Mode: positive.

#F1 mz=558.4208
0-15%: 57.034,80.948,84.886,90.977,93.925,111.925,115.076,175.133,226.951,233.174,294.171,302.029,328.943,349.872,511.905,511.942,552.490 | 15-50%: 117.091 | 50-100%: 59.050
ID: C27H56O10, seen as [M+NH4]+; assigned to PPG (9), CC(O)COC(C)COC(C)COC(C)COC(C)COC(C)COC(C)COC(C)COC(C)CO. Class: Organooxygen compounds. Observed at 251 s.
Structure candidates for C27H56O10 [M+NH4]+, most likely first: PPG (9), CC(O)COC(C)COC(C)COC(C)COC(C)COC(C)COC(C)COC(C)COC(C)CO 96% | not listed 4%

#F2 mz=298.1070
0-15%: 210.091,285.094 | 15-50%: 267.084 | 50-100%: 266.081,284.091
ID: Ion C17H16NO4+, likely [M+H]+ of C17H15NO4; structure open. Observed at 254 s.

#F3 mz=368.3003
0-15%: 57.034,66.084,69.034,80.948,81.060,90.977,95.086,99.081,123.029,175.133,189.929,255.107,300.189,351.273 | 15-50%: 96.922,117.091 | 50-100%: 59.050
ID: Ion C18H42NO6+, likely [M+NH4]+ of C18H38O6; structure open. Observed at 257 s.
Structure candidates for C18H38O6 [M+NH4]+, most likely first: CCCOC(C)COC(C)COC(C)COC(C)COC(C)CO 18% | CC(O)COC(C)COC(C)COC(C)COC(C)COC(C)C (in silico) 13% | CCCOCC(C)OCC(C)OCC(C)OCC(C)OCC(C)O 8% | CC(C)OC(C)COC(C)COC(C)COC(C)COC(C)CO 3% | not listed 58%

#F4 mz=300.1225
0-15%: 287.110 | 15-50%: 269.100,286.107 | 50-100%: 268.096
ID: Ion C17H18NO4+, likely [M+H]+ of C17H17NO4; structure open. Observed at 258 s.
Structure candidates for C17H17NO4 [M+H]+, most likely first: COC(=O)c1cc2cc3c4c(c2oc1=O)CCCN4CCC3 (in silico) 20% | not listed 80%

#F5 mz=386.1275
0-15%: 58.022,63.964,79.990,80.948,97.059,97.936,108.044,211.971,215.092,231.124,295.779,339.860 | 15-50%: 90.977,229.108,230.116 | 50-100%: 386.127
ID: Ion formula C18H20N5O3S+; adduct and structure open. Observed at 270 s.

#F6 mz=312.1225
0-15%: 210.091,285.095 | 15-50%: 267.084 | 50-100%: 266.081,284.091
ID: Ion C18H18NO4+, likely [M+H]+ of C18H17NO4; structure open. Observed at 273 s.

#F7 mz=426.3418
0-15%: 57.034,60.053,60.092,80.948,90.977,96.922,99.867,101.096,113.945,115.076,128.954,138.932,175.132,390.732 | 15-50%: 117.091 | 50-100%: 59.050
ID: Ion C21H48NO7+, likely [M+NH4]+ of C21H44O7; structure open. Observed at 275 s.
Structure candidates for C21H44O7 [M+NH4]+, most likely first: CC(O)COC(C)COC(C)COC(C)COC(C)COC(C)COC(C)C (in silico) 13% | CC(C)OC(C)COC(C)COC(C)COC(C)COC(C)COC(C)CO 9% | CCCOC(C)COC(C)COC(C)COC(C)COC(C)COC(C)CO (in silico) 3% | not listed 75%

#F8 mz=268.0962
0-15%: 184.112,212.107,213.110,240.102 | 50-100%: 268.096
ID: Ion formula C16H14NO3+; adduct and structure open. Observed at 277 s.
Structure candidates for C16H15NO4 [M+H-H2O]+, most likely first: Coumarin 343, O=C(O)c1cc2cc3c4c(c2oc1=O)CCCN4CCC3 30% | not listed 70%

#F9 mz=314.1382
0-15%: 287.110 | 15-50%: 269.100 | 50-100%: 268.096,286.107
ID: C18H19NO4, seen as [M+H]+; assigned to Coumarin 314, CCOC(=O)c1cc2cc3c4c(c2oc1=O)CCCN4CCC3. Class: Coumarins and derivatives. Observed at 288 s.
Structure candidates for C18H19NO4 [M+H]+, most likely first: Coumarin 314, CCOC(=O)c1cc2cc3c4c(c2oc1=O)CCCN4CCC3 95% | not listed 5%

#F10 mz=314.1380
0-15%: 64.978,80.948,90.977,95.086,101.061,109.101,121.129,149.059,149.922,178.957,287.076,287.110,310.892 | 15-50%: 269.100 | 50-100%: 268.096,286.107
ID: C18H19NO4, seen as [M+H]+; assigned to Coumarin 314, CCOC(=O)c1cc2cc3c4c(c2oc1=O)CCCN4CCC3. Observed at 319 s.
Structure candidates for C18H19NO4 [M+H]+, most likely first: Coumarin 314, CCOC(=O)c1cc2cc3c4c(c2oc1=O)CCCN4CCC3 94% | not listed 6%

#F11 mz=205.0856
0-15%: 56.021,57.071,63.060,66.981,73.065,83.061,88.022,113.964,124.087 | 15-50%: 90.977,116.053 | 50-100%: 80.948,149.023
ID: Ion formula C12H13O3+; adduct and structure open. Observed at 346 s.
Structure candidates for C12H14O4 [M+H-H2O]+, most likely first: Diethyl phthalate, CCOC(=O)c1ccccc1C(=O)OCC 30% | Monobutyl phthalate, CCCCOC(=O)c1ccccc1C(=O)O 9% | not listed 61%

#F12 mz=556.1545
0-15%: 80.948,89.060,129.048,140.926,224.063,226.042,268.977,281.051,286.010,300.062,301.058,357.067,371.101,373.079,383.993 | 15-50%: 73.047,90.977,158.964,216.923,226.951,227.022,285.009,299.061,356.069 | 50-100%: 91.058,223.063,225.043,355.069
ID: Unassigned. Observed at 363 s.

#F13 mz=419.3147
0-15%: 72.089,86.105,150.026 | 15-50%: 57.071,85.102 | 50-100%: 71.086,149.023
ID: Ion C26H43O4+; neutral C26H42O4, RDBE 6; structure open. Observed at 469 s.

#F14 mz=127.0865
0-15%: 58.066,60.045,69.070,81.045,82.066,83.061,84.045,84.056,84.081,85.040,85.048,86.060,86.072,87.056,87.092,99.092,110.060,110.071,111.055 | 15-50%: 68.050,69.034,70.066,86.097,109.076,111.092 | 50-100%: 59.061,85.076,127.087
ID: Ion formula C6H11N2O+; adduct and structure open. Observed at 497 s.

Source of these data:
Instrument: Q Exactive
Run type: pooled QC
Data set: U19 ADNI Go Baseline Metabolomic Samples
